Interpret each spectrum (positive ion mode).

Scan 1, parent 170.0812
strong (>30%): 134.0601 [C8H8NO+] 152.0707 [C8H10NO2+]
medium (5-30%): 170.0812 [C8H12NO3+ (precursor)]
weak (<5%): 124.0758
Assignment: Best structure, with high confidence: pyridoxine, Cc1ncc(CO)c(CO)c1O (C8H11NO3, [M+H]+). Likely class: Pyridines and derivatives. RT = 72 s.
Candidates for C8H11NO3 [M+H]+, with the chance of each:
  0.91 pyridoxine, Cc1ncc(CO)c(CO)c1O
  0.09 something else

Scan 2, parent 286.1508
strong (>30%): 70.0654 [C4H8N+] 116.0707 [C5H10NO2+] 286.1508 [C11H20N5O4+ (precursor)]
medium (5-30%): 84.0445 [C4H6NO+] 86.0601 [C4H8NO+] 112.0870 [C5H10N3+] 115.0867 [C5H11N2O+] 154.0612 [C6H8N3O2+] 158.0926 [C6H12N3O2+] 173.0921 [C7H13N2O3+] 175.1193 [C6H15N4O2+] 181.0972 [C9H13N2O2+] 227.1029 [C10H15N2O4+] 252.0978 269.1243 [C11H17N4O4+]
weak (<5%): 143.0817 [C6H11N2O2+] 209.0920 [C10H13N2O3+] 251.1138 [C11H15N4O3+]
Assignment: C11H20N5O4+; most likely C11H19N5O4 as [M+H]+. No structure assigned. Likely class: Carboxylic acids and derivatives. RT = 73 s.
Candidates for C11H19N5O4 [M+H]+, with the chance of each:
  0.17 NC(N)=NCCCC(NC(=O)C1CCC(=O)N1)C(=O)O
  0.83 something else

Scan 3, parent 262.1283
strong (>30%): 72.0811 [C4H10N+] 84.0809 [C5H10N+] 198.1125 [C10H16NO3+] 216.1233 [C10H18NO4+] 244.1180 [C11H18NO5+] 262.1283 [C11H20NO6+ (precursor)]
medium (5-30%): 87.0316 97.0285 [C5H5O2+] 102.0914 [C5H12NO+] 112.0393 [C5H6NO2+] 118.0863 [C5H12NO2+] 127.0390 [C6H7O3+] 130.0863 [C6H12NO2+] 143.0578 150.0915 [C9H12NO+] 161.0685 196.0970 [C10H14NO3+] 234.1336 [C10H20NO5+]
Assignment: Composition C11H20NO6+; not identified further. Likely class: Carboxylic acids and derivatives. RT = 74 s

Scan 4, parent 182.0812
strong (>30%): 119.0492 [C8H7O+] 123.0441 [C7H7O2+] 136.0758 [C8H10NO+] 165.0548 [C9H9O3+]
medium (5-30%): 91.0543 [C7H7+] 95.0492 [C6H7O+] 147.0441 [C9H7O2+]
weak (<5%): 87.0442 96.0444 103.0543 109.0650 118.0650 121.0649 182.0812 [C9H12NO3+ (precursor)]
Assignment: Composition C9H12NO3+; not identified further. Likely class: Carboxylic acids and derivatives. Possibly formed in the source. RT = 74 s

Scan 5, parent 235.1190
strong (>30%): 110.0714 [C5H8N3+] 235.1192 [C11H15N4O2+ (precursor)]
medium (5-30%): 70.0655 [C4H8N+] 82.0527 118.0863 [C5H12NO2+] 162.1028 [C9H12N3+] 166.0613 [C7H8N3O2+]
weak (<5%): 81.0448 83.0606 [C4H7N2+] 93.0447 95.0603 121.0396 138.0664 [C6H8N3O+] 149.0709 [C8H9N2O+] 190.0978 207.1242 [C10H15N4O+] 217.1094 218.0926
Assignment: Composition C11H15N4O2+; not identified further. Likely class: Carboxylic acids and derivatives. RT = 74 s

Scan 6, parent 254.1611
strong (>30%): 195.1130 [C10H15N2O2+] 254.1613 [C11H20N5O2+ (precursor)]
medium (5-30%): 70.0655 [C4H8N+] 98.0602 [C5H8NO+] 125.0710 [C6H9N2O+] 167.1181 [C9H15N2O+] 194.1290 [C10H16N3O+]
weak (<5%): 97.0761 166.1342 220.1079 237.1350 [C11H17N4O2+]
Assignment: Composition C11H20N5O2+; not identified further. Likely class: Carboxylic acids and derivatives. RT = 75 s

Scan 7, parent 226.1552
strong (>30%): 125.0710 [C6H9N2O+] 209.1287 [C11H17N2O2+] 226.1553 [C11H20N3O2+ (precursor)]
medium (5-30%): 70.0655 [C4H8N+] 84.0809 [C5H10N+] 154.0739 181.1337 [C10H17N2O+]
weak (<5%): 112.0758 129.1025 153.0660
Assignment: C11H20N3O2+; most likely C11H19N3O2 as [M+H]+. No structure assigned. Likely class: Carboxylic acids and derivatives. RT = 75 s.
Candidates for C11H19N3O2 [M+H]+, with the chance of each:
  0.30 NCCCCC1NC(=O)C2CCCN2C1=O
  0.70 something else

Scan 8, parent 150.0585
strong (>30%): 102.0551 [C4H8NO2+] 104.0529 [C4H10NS+] 133.0319 [C5H9O2S+]
medium (5-30%): 74.0239 [C2H4NO2+] 74.0604 [C3H8NO+] 87.0265 [C4H7S+] 150.0585 [C5H12NO2S+ (precursor)]
weak (<5%): 75.0268 84.0446 [C4H6NO+] 85.0286 [C4H5O2+] 105.0006 105.0368 [C4H9OS+]
Assignment: [M+H]+ of Methionine (C5H11NO2S); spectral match. CSCCC(N)C(=O)O. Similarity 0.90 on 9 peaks. RT = 75 s

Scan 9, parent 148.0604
strong (>30%): 84.0445 [C4H6NO+]
medium (5-30%): 102.0550 [C4H8NO2+] 130.0500 [C5H8NO3+]
weak (<5%): 74.0239 85.0285 102.0913 120.0526 148.0602 [C5H10NO4+ (precursor)]
Assignment: Composition C5H10NO4+; not identified further. Likely class: Carboxylic acids and derivatives. RT = 76 s

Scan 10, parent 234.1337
strong (>30%): 86.0965 [C5H12N+] 128.1070 [C7H14NO+] 188.1283 [C9H18NO3+]
medium (5-30%): 88.0394 [C3H6NO2+] 96.0445 [C5H6NO+] 98.0965 [C6H12N+] 132.1020 [C6H14NO2+] 152.1071 [C9H14NO+] 158.1177 [C8H16NO2+] 170.1177 [C9H16NO2+] 174.1126 [C8H16NO3+] 198.1125 [C10H16NO3+] 216.1233 [C10H18NO4+] 234.1339 [C10H20NO5+ (precursor)]
weak (<5%): 84.0808 [C5H10N+] 85.0285 103.0390 142.0500
Assignment: C10H20NO5+; most likely C10H19NO5 as [M+H]+. No structure assigned. RT = 77 s.
Candidates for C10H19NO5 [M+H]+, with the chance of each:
  0.16 CC(C)CC(NCC(O)CC(=O)O)C(=O)O (in silico)
  0.11 CC(C)CC(NCCC(O)C(=O)O)C(=O)O
  0.73 something else

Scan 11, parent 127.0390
strong (>30%): 81.0337 [C5H5O+] 109.0285 [C6H5O2+] 127.0391 [C6H7O3+ (precursor)]
medium (5-30%): 71.0495 [C4H7O+] 99.0441 [C5H7O2+]
weak (<5%): 70.0655 71.0130 [C3H3O2+] 82.0652 83.0129 [C4H3O2+] 83.0494 84.0445 84.0809 84.9599 84.9921 [C3HO3+] 85.0285 [C4H5O2+] 86.0966 97.0285 110.0238
Assignment: Level 3: related to the [M+H]+ ion of a known compound, Cc1cc(O)c(C)o1, with +O -H2 (+13.9793 Da). So [M+H]+ of C6H6O3. Most simply CH2 oxidized to a carbonyl, position undetermined. The formula is firmer than the structure. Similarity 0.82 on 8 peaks. RT = 79 s

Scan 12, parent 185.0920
strong (>30%): 70.0655 [C4H8N+] 86.0602 [C4H8NO+] 185.0922 [C8H13N2O3+ (precursor)]
medium (5-30%): 105.0700 111.0917 [C6H11N2+] 114.0550 [C5H8NO2+] 125.0710 [C6H9N2O+] 139.0866 [C7H11N2O+] 157.0973 [C7H13N2O2+] 167.0816 [C8H11N2O2+]
weak (<5%): 72.0447 [C3H6NO+] 84.0809 [C5H10N+] 86.0965 [C5H12N+] 94.0652 [C6H8N+] 98.0602 [C5H8NO+] 137.0707 [C7H9N2O+] 140.0708 149.0710 [C8H9N2O+]
Assignment: Composition C8H13N2O3+; not identified further. RT = 79 s.
Candidates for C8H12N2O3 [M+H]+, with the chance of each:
  0.12 S,R,R-cyclo(Ala, OHPro), CC1N=C(O)C2CC(O)CN2C1=O
  0.04 O=C1NC(CO)C(=O)N2CCCC12
  0.84 something else

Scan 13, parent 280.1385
strong (>30%): 216.1232 [C10H18NO4+] 244.1178 [C11H18NO5+] 262.1282 [C11H20NO6+]
medium (5-30%): 72.0810 [C4H10N+] 84.0809 [C5H10N+] 85.0284 [C4H5O2+] 97.0284 [C5H5O2+] 102.0913 [C5H12NO+] 114.0914 [C6H12NO+] 118.0862 [C5H12NO2+] 127.0390 130.0863 [C6H12NO2+] 143.0577 150.0913 [C9H12NO+] 161.0684 196.0968 [C10H14NO3+] 198.1124 [C10H16NO3+] 234.1335 [C10H20NO5+]
Assignment: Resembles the [M+H]+ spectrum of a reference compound (CC(C)(C)C(N)C(=O)OCC(=O)C(O)C(O)C(O)CO, m/z 294.1547); the precursor differs by -CH2. Ion C11H22NO7+, neutral C11H21NO7. Suggests one CH2 fewer (demethylated form or lower homolog). The link is tentative. RT = 81 s

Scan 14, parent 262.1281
strong (>30%): 72.0810 [C4H10N+] 84.0809 [C5H10N+] 118.0862 [C5H12NO2+] 198.1125 [C10H16NO3+] 216.1232 [C10H18NO4+] 244.1178 [C11H18NO5+] 262.1282 [C11H20NO6+ (precursor)]
medium (5-30%): 85.0285 [C4H5O2+] 87.0315 97.0285 [C5H5O2+] 102.0913 [C5H12NO+] 112.0393 [C5H6NO2+] 127.0390 [C6H7O3+] 130.0863 [C6H12NO2+] 143.0578 161.0682 196.0967 [C10H14NO3+] 234.1336 [C10H20NO5+]
Assignment: Composition C11H20NO6+; not identified further. Likely class: Carboxylic acids and derivatives. RT = 83 s

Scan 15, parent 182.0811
strong (>30%): 119.0492 [C8H7O+] 123.0440 [C7H7O2+] 136.0757 [C8H10NO+] 165.0547 [C9H9O3+]
medium (5-30%): 91.0542 [C7H7+] 95.0491 [C6H7O+] 147.0440 [C9H7O2+]
weak (<5%): 87.0441 96.0443 121.0647 182.0809 [C9H12NO3+ (precursor)]
Assignment: [M+H]+, C9H11NO3, NC(Cc1ccc(O)cc1)C(=O)O, Tyrosine [level 2]. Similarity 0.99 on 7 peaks. RT = 83 s

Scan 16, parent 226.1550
strong (>30%): 125.0709 [C6H9N2O+] 209.1285 [C11H17N2O2+] 226.1551 [C11H20N3O2+ (precursor)]
medium (5-30%): 70.0654 [C4H8N+] 84.0809 [C5H10N+] 181.1336 [C10H17N2O+]
weak (<5%): 98.0599 110.0713 112.0757 129.1020 153.0661 154.0738
Assignment: C11H20N3O2+; most likely C11H19N3O2 as [M+H]+. No structure assigned. Likely class: Carboxylic acids and derivatives. RT = 83 s.
Candidates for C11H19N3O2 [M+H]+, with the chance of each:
  0.30 NCCCCC1NC(=O)C2CCCN2C1=O
  0.70 something else

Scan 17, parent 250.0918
strong (>30%): 84.0445 [C4H6NO+] 85.0285 [C4H5O2+] 98.0600 [C5H8NO+] 102.0549 [C4H8NO2+] 114.0549 [C5H8NO2+] 126.0549 [C6H8NO2+] 130.0498 [C5H8NO3+] 140.0705 [C7H10NO2+] 142.0499 [C6H8NO3+] 148.0603 [C5H10NO4+] 168.0655 [C8H10NO3+] 186.0760 [C8H12NO4+] 204.0866 [C8H14NO5+] 214.0709 [C9H12NO5+] 250.0919 [C9H16NO7+ (precursor)]
medium (5-30%): 103.0389 [C4H7O3+] 150.0549 [C8H8NO2+] 190.0709 [C7H12NO5+]
Assignment: C9H16NO7+; most likely C9H15NO7 as [M+H]+. No structure assigned. Likely class: Carboxylic acids and derivatives. RT = 84 s.
Candidates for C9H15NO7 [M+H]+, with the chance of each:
  0.15 O=C(O)CCC(NCCC(O)C(=O)O)C(=O)O (in silico)
  0.03 CC(N=CC1(O)OCC(O)C(O)C1O)C(=O)O
  0.03 O=C(O)CCC(NCC(O)CC(=O)O)C(=O)O (in silico)
  0.79 something else

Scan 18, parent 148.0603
strong (>30%): 84.0445 [C4H6NO+]
medium (5-30%): 102.0549 [C4H8NO2+] 130.0499 [C5H8NO3+]
weak (<5%): 85.0284 148.0604 [C5H10NO4+ (precursor)]
Assignment: Best structure, with high confidence: glutamic acid, NC(CCC(=O)O)C(=O)O (C5H9NO4, [M+H]+). Likely class: Carboxylic acids and derivatives. RT = 84 s.
Candidates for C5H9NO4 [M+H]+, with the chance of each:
  0.94 glutamic acid, NC(CCC(=O)O)C(=O)O
  0.06 something else

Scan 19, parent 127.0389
strong (>30%): 81.0336 [C5H5O+] 109.0284 [C6H5O2+] 127.0390 [C6H7O3+ (precursor)]
medium (5-30%): 71.0494 [C4H7O+] 85.0285 [C4H5O2+] 97.0284 99.0440 [C5H7O2+]
weak (<5%): 70.0653 71.0130 [C3H3O2+] 81.0701 82.0653 83.0129 [C4H3O2+] 83.0492 84.0808 84.9598 84.9921 [C3HO3+] 85.0842 110.0240
Assignment: Level 3: related to the [M+H]+ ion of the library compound, Cc1cc(O)c(C)o1, with +O -H2 (+13.9793 Da). Ion C6H7O3+, neutral C6H6O3. Probably CH2 oxidized to a carbonyl; the site is not known. The formula is firmer than the structure. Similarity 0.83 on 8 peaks. RT = 88 s

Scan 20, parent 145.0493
strong (>30%): 99.0440 [C5H7O2+]
medium (5-30%): 70.0290 71.0494 [C4H7O+] 81.0336 [C5H5O+] 83.0128 [C4H3O2+] 85.0285 [C4H5O2+] 97.0284 [C5H5O2+] 127.0389 [C6H7O3+] 145.0496 [C6H9O4+ (precursor)]
weak (<5%): 71.0130 84.9598 86.0965 101.0233 [C4H5O3+] 109.0283 121.9662 122.0193 128.9507 130.9820
Assignment: Composition C6H9O4+; not identified further. RT = 88 s

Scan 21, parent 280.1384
strong (>30%): 72.0810 [C4H10N+] 216.1232 [C10H18NO4+] 244.1178 [C11H18NO5+] 262.1282 [C11H20NO6+]
medium (5-30%): 84.0809 [C5H10N+] 85.0285 [C4H5O2+] 97.0284 [C5H5O2+] 102.0913 [C5H12NO+] 112.0393 114.0913 [C6H12NO+] 118.0862 [C5H12NO2+] 127.0389 130.0863 [C6H12NO2+] 143.0578 150.0914 [C9H12NO+] 196.0966 [C10H14NO3+] 198.1124 [C10H16NO3+] 234.1336 [C10H20NO5+]
Assignment: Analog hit: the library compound | CC(C)(C)C(N)C(=O)OCC(=O)C(O)C(O)C(O)CO | [M+H]+ | delta -14.0157 | -CH2. Likely C11H21NO7, observed as [M+H]+. Suggests one CH2 fewer (demethylated form or lower homolog). Treat the relationship as a lead only. RT = 90 s

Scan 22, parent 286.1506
strong (>30%): 70.0654 [C4H8N+] 116.0706 [C5H10NO2+] 286.1506 [C11H20N5O4+ (precursor)]
medium (5-30%): 84.0445 [C4H6NO+] 86.0601 [C4H8NO+] 112.0869 [C5H10N3+] 115.0866 [C5H11N2O+] 154.0611 [C6H8N3O2+] 158.0924 [C6H12N3O2+] 175.1189 [C6H15N4O2+] 181.0971 [C9H13N2O2+] 227.1026 [C10H15N2O4+] 252.0975 269.1241 [C11H17N4O4+]
weak (<5%): 173.0920 [C7H13N2O3+] 209.0920 [C10H13N2O3+] 226.1187 [C10H16N3O3+] 268.1403 [C11H18N5O3+]
Assignment: C11H20N5O4+; most likely C11H19N5O4 as [M+H]+. No structure assigned. Likely class: Carboxylic acids and derivatives. RT = 90 s.
Candidates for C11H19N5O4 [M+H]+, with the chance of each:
  0.17 NC(N)=NCCCC(NC(=O)C1CCC(=O)N1)C(=O)O
  0.83 something else

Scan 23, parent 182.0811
strong (>30%): 119.0491 [C8H7O+] 123.0440 [C7H7O2+] 136.0757 [C8H10NO+] 165.0547 [C9H9O3+]
medium (5-30%): 87.0441 [C4H7O2+] 91.0542 [C7H7+] 95.0491 [C6H7O+] 96.0444 [C5H6NO+] 147.0440 [C9H7O2+] 182.0808 [C9H12NO3+ (precursor)]
weak (<5%): 103.0542 118.0651 121.0648
Assignment: Composition C9H12NO3+; not identified further. RT = 92 s

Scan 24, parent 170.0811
strong (>30%): 134.0600 [C8H8NO+] 152.0706 [C8H10NO2+]
medium (5-30%): 170.0811 [C8H12NO3+ (precursor)]
weak (<5%): 124.0757
Assignment: Best structure, with high confidence: pyridoxine, Cc1ncc(CO)c(CO)c1O (C8H11NO3, [M+H]+). Likely class: Pyridines and derivatives. RT = 92 s.
Candidates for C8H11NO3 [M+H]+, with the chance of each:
  0.91 pyridoxine, Cc1ncc(CO)c(CO)c1O
  0.09 something else

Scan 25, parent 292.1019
strong (>30%): 84.0445 [C4H6NO+] 97.0284 [C5H5O2+] 114.0550 [C5H8NO2+] 130.0499 [C5H8NO3+] 148.0604 [C5H10NO4+] 208.0604 [C10H10NO4+] 226.0710 [C10H12NO5+] 274.0916 [C11H16NO7+] 292.1020 [C11H18NO8+ (precursor)]
medium (5-30%): 85.0285 [C4H5O2+] 102.0550 [C4H8NO2+] 127.0390 [C6H7O3+] 134.0598 [C8H8NO+] 142.0499 [C6H8NO3+] 160.0604 [C6H10NO4+] 162.0550 [C9H8NO2+] 180.0654 [C9H10NO3+] 246.0971 [C10H16NO6+]
Assignment: Composition C11H18NO8+; not identified further. Likely class: Carboxylic acids and derivatives. RT = 93 s

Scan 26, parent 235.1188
strong (>30%): 110.0713 [C5H8N3+ histidine immonium] 235.1189 [C11H15N4O2+ (precursor)]
medium (5-30%): 70.0290 [C3H4NO+] 70.0654 [C4H8N+ pyrrolinium (proline/pyrrolidine immonium)] 74.0239 [C2H4NO2+] 74.0602 [C3H8NO+] 82.0526 84.0445 [C4H6NO+] 98.0600 [C5H8NO+] 102.0549 [C4H8NO2+] 106.0498 118.0862 [C5H12NO2+] 120.0655 144.0655 162.1026 [C9H12N3+] 166.0611 [C7H8N3O2+] 189.1314 217.0821
Assignment: Best structure, with high confidence: Cyclo(his-pro), O=C1C(Cc2cnc[nH]2)N=C(O)C2CCCN12 (C11H14N4O2, [M+H]+). Likely class: Carboxylic acids and derivatives. RT = 93 s.
Candidates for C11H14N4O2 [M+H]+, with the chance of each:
  1.00 Cyclo(his-pro), O=C1C(Cc2cnc[nH]2)N=C(O)C2CCCN12
  0.00 something else

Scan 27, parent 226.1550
strong (>30%): 125.0710 [C6H9N2O+] 209.1286 [C11H17N2O2+] 226.1552 [C11H20N3O2+ (precursor)]
medium (5-30%): 70.0654 [C4H8N+] 84.0809 [C5H10N+] 181.1336 [C10H17N2O+]
weak (<5%): 84.0445 110.0714 112.0756 129.1022 153.0659 154.0738
Assignment: C11H20N3O2+; most likely C11H19N3O2 as [M+H]+. No structure assigned. Likely class: Carboxylic acids and derivatives. RT = 93 s.
Candidates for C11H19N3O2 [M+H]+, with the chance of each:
  0.30 NCCCCC1NC(=O)C2CCCN2C1=O
  0.70 something else

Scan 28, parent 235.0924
strong (>30%): 70.0290 [C3H4NO+] 74.0239 [C2H4NO2+] 74.0603 [C3H8NO+] 102.0549 [C4H8NO2+] 110.0713 120.0655 [C4H10NO3+] 144.0655 [C6H10NO3+] 217.0821 [C8H13N2O5+]
medium (5-30%): 70.0654 [C4H8N+] 84.0445 [C4H6NO+] 98.0600 [C5H8NO+] 118.0862 [C5H12NO2+] 162.1026 166.0611 171.0764 [C7H11N2O3+] 189.0870 [C7H13N2O4+] 189.1315 200.0553 [C8H10NO5+]
Assignment: C8H15N2O6+; most likely C8H14N2O6 as [M+H]+. No structure assigned. RT = 94 s.
Candidates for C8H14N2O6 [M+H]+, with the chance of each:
  0.35 beta-aspartyl-threonine, CC(O)C(NC(=O)CC(N)C(=O)O)C(=O)O
  0.06 aspartylthreonine, CC(O)C(NC(=O)C(N)CC(=O)O)C(=O)O
  0.59 something else

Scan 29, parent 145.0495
strong (>30%): 99.0441 [C5H7O2+]
medium (5-30%): 71.0494 [C4H7O+] 81.0336 [C5H5O+] 83.0129 [C4H3O2+] 85.0285 [C4H5O2+] 97.0285 [C5H5O2+] 127.0390 [C6H7O3+] 145.0496 [C6H9O4+ (precursor)]
weak (<5%): 71.0130 73.0287 83.0493 86.0318 86.0965 99.0077 101.0232 109.0284 121.9661 122.0192
Assignment: Composition C6H9O4+; not identified further. RT = 97 s

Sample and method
Organism or sample type: Ampelomyces
Instrument: Q Exactive
Material: fungal Filtrate
Extract: methanol-water (1:1)
Method: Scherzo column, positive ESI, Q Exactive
Dataset: Tomato Endophyte Positive Mode
